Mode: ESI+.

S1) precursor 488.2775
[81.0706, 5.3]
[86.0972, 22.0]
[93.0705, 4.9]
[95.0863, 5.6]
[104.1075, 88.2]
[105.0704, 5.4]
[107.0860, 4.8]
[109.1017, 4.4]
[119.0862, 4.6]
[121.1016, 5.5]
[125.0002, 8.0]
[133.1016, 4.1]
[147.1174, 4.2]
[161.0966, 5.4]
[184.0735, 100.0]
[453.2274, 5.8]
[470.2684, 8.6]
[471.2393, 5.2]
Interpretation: Lipid: LPC 16:4 (C24H42NO7P, [M+H]+). Eluted at 8.8 min.
Peaks: m/z 81.0706 C6H9+; m/z 86.0972 C5H12N+; m/z 93.0705 C7H9+; m/z 95.0863 C7H11+; m/z 104.1075 C5H14NO+; m/z 105.0704 C8H9+; m/z 107.0860 C8H11+; m/z 109.1017 C8H13+; m/z 119.0862 C9H11+; m/z 121.1016 C9H13+; m/z 125.0002 C2H6O4P+; m/z 133.1016 C10H13+; m/z 147.1174 C11H15+; m/z 161.0966 C11H13O+; m/z 184.0735 C5H15NO4P+; m/z 470.2684 C24H41NO6P+ (loss of H2O)

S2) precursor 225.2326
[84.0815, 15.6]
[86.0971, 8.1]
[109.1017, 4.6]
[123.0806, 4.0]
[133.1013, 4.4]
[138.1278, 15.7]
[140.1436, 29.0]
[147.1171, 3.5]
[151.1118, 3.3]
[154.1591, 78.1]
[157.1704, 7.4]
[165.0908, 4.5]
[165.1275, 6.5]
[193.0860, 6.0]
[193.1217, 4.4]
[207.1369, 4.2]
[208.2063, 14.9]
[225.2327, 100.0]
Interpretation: C14H29N2+; most likely C14H28N2 as [M+H]+. No structure assigned. Estimated probability 0.91. Eluted at 8.8 min.
Peaks: m/z 84.0815 C5H10N+ (loss of C9H19N); m/z 86.0971 C5H12N+ (loss of C9H17N); m/z 109.1017 C8H13+ (loss of C6H16N2); m/z 138.1278 C9H16N+ (loss of C5H13N); m/z 140.1436 C9H18N+ (loss of C5H11N); m/z 154.1591 C10H20N+ (loss of C4H9N); m/z 157.1704 C9H21N2+ (loss of C5H8); m/z 208.2063 C14H26N+ (loss of NH3); m/z 225.2327 precursor

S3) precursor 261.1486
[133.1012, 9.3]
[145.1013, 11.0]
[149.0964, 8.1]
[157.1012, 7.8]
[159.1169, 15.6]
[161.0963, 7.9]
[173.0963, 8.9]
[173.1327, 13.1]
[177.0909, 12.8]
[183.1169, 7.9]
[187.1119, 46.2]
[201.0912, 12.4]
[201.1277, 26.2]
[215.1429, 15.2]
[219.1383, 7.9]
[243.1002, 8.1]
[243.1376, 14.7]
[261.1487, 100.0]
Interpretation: Ion formula C16H21O3+; adduct and structure open. Estimated probability 1.00. Eluted at 8.8 min.
Peaks: m/z 133.1012 C10H13+ (loss of C6H8O3); m/z 149.0964 C10H13O+ (loss of C6H8O2); m/z 157.1012 C12H13+ (loss of C4H8O3); m/z 159.1169 C12H15+ (loss of C4H6O3); m/z 161.0963 C11H13O+ (loss of C5H8O2); m/z 173.0963 C12H13O+ (loss of C4H8O2); m/z 173.1327 C13H17+ (loss of C3H4O3); m/z 177.0909 C11H13O2+ (loss of C5H8O); m/z 183.1169 C14H15+ (loss of C2H6O3); m/z 187.1119 C13H15O+ (loss of C3H6O2); m/z 201.0912 C13H13O2+ (loss of C3H8O); m/z 201.1277 C14H17O+ (loss of C2H4O2); m/z 215.1429 C15H19O+ (loss of CH2O2); m/z 219.1383 C14H19O2+ (loss of C2H2O); m/z 261.1487 precursor

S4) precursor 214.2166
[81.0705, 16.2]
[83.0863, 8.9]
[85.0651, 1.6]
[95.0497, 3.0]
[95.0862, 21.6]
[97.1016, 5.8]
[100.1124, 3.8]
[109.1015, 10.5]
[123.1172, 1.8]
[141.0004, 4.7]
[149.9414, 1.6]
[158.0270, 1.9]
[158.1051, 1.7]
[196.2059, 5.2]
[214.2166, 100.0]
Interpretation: C13H28NO+; most likely C13H27NO as [M+H]+. No structure assigned. Estimated probability 0.97. Eluted at 8.8 min.
Peaks: m/z 81.0705 C6H9+ (loss of C7H19NO); m/z 83.0863 C6H11+ (loss of C7H17NO); m/z 85.0651 C5H9O+ (loss of C8H19N); m/z 95.0862 C7H11+ (loss of C6H17NO); m/z 97.1016 C7H13+ (loss of C6H15NO); m/z 100.1124 C6H14N+ (loss of C7H14O); m/z 109.1015 C8H13+ (loss of C5H15NO); m/z 196.2059 C13H26N+ (loss of H2O); m/z 214.2166 precursor
Ranked candidates for C13H27NO [M+H]+: 2-aminotridec-4-en-1-ol, CCCCCCCCC=CCC(N)CO: 23%; 13-aminotridecan-2-one, CC(=O)CCCCCCCCCCCN: 13%; 11-(oxiran-2-yl)undecan-1-amine, NCCCCCCCCCCCC1CO1: 8%; not listed: 56%

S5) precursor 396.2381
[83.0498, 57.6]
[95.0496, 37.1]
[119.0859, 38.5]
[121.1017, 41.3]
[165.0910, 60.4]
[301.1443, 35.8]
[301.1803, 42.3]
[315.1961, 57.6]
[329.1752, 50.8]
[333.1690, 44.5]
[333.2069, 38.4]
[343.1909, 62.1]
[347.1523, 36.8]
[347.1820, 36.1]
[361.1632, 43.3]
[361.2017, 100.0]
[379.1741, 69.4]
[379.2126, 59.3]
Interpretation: C21H34NO6+; most likely C21H30O6 as [M+NH4]+. No structure assigned. Estimated probability 0.97. Eluted at 8.8 min.
Peaks: m/z 83.0498 C5H7O+; m/z 95.0496 C6H7O+; m/z 119.0859 C9H11+; m/z 121.1017 C9H13+; m/z 165.0910 C10H13O2+; m/z 301.1443 C18H21O4+ (loss of C3H13NO2); m/z 301.1803 C19H25O3+ (loss of C2H9NO3); m/z 315.1961 C20H27O3+ (loss of CH7NO3); m/z 329.1752 C20H25O4+ (loss of CH9NO2); m/z 333.2069 C20H29O4+ (loss of CH5NO2); m/z 343.1909 C21H27O4+ (loss of 2 H2O + NH3); m/z 361.2017 C21H29O5+ (loss of H2O + NH3); m/z 379.2126 C21H31O6+ (loss of NH3)

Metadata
MS platform: Q Exactive
Preparation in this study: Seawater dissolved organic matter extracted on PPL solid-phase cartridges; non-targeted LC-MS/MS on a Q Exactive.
Sample: run type: pooled QC
Title: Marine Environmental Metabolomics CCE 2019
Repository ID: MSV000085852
